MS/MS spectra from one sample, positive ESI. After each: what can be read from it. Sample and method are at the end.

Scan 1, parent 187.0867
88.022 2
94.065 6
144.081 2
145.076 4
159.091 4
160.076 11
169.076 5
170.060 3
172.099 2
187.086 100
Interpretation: Composition C11H11N2O+; not identified further. Retention time: 153 s.
Peak assignments: 94.065 = C6H8N+; 144.081 = C10H10N+; 145.076 = C9H9N2+; 159.091 = C10H11N2+; 160.076 = C10H10NO+; 169.076 = C11H9N2+; 170.060 = C11H8NO+; 187.086 = C11H11N2O+ precursor

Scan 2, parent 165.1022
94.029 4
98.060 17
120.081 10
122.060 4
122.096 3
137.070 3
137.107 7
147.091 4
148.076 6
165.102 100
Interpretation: Composition C9H13N2O+; not identified further. Retention time: 153 s.
Peak assignments: 94.029 = C5H4NO+; 98.060 = C5H8NO+; 120.081 = C8H10N+; 122.060 = C7H8NO+; 122.096 = C8H12N+; 137.070 = C7H9N2O+; 137.107 = C8H13N2+; 147.091 = C9H11N2+; 148.076 = C9H10NO+; 165.102 = C9H13N2O+ precursor

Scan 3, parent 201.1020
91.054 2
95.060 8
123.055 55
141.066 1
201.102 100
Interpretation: Ion C12H13N2O+, likely [M+H]+ of C12H12N2O; structure open. Retention time: 153 s.
Structure candidates for C12H12N2O [M+H]+, most likely first: 19% 3-benzyl-5-methyl-1H-pyrazin-2-one, Cc1c[nH]c(=O)c(Cc2ccccc2)n1; 4% Cc1cnc(Cc2ccccc2)c(=O)[nH]1 (in silico); 77% not listed
Peak assignments: 95.060 = C5H7N2+; 123.055 = C6H7N2O+; 201.102 = C12H13N2O+ precursor

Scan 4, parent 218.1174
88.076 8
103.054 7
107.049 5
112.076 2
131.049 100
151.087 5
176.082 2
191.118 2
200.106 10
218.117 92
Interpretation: Composition C13H16NO2+; not identified further. Retention time: 156 s.
Peak assignments: 88.076 = C4H10NO+; 103.054 = C8H7+; 107.049 = C7H7O+; 131.049 = C9H7O+; 200.106 = C13H14NO+; 218.117 = C13H16NO2+ precursor

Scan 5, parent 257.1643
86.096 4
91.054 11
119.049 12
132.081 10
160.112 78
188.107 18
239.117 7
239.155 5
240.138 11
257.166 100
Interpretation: Composition C16H21N2O+; not identified further. Retention time: 157 s.
Peak assignments: 86.096 = C5H12N+; 91.054 = C7H7+; 119.049 = C8H7O+; 132.081 = C9H10N+; 160.112 = C11H14N+; 188.107 = C12H14NO+; 239.155 = C16H19N2+; 240.138 = C16H18NO+; 257.166 = C16H21N2O+ precursor

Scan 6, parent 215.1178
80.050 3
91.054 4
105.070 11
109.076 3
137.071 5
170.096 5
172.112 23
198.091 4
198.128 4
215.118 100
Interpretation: Composition C13H15N2O+; not identified further. Retention time: 165 s.
Peak assignments: 80.050 = C5H6N+; 91.054 = C7H7+; 105.070 = C8H9+; 109.076 = C6H9N2+; 137.071 = C7H9N2O+; 170.096 = C12H12N+; 172.112 = C12H14N+; 198.091 = C13H12NO+; 215.118 = C13H15N2O+ precursor

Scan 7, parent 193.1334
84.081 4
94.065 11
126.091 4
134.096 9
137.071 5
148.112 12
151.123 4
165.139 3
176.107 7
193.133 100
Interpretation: Composition C11H17N2O+; not identified further. Retention time: 167 s.
Peak assignments: 84.081 = C5H10N+; 94.065 = C6H8N+; 126.091 = C7H12NO+; 134.096 = C9H12N+; 137.071 = C7H9N2O+; 148.112 = C10H14N+; 151.123 = C9H15N2+; 165.139 = C10H17N2+; 176.107 = C11H14NO+; 193.133 = C11H17N2O+ precursor

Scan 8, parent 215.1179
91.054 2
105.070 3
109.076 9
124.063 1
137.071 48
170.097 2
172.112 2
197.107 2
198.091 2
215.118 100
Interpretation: Composition C13H15N2O+; not identified further. Retention time: 170 s.
Peak assignments: 91.054 = C7H7+; 105.070 = C8H9+; 109.076 = C6H9N2+; 137.071 = C7H9N2O+; 197.107 = C13H13N2+; 198.091 = C13H12NO+; 215.118 = C13H15N2O+ precursor

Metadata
Organism or sample type: Homo sapiens
MS platform: Q Exactive
Study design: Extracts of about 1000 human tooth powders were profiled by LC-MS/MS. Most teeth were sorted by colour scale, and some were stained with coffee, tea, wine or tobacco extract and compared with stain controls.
Clinical group: no disease reported
Extract: methanol-water (1:1)
Method: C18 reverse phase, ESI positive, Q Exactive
Material: tooth powder
Data set: phase2 1000 teeth
Keywords: Teeth, Stains
